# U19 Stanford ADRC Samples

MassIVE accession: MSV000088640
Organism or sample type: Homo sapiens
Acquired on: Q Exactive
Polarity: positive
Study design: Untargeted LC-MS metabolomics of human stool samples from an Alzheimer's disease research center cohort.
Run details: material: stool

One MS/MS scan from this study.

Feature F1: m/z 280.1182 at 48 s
83.086 | 27.25 = C6H11+
84.081 | 26.03 = C5H10N+
97.065 | 56.54 = C6H9O+
116.071 | 100.00 = C5H10NO2+
120.081 | 44.48 = C8H10N+
136.076 | 75.63 = C8H10NO+
234.113 | 83.84 = C13H16NO3+ loss of CH2O2
262.108 | 46.24 = C14H16NO4+ loss of H2O
268.129 | 41.28
280.118 | 62.40 = C14H18NO5+ precursor
Ion C14H18NO5+, likely [M+H]+ of C14H17NO5; structure open. Class: Carboxylic acids and derivatives. Confidence 0.95.
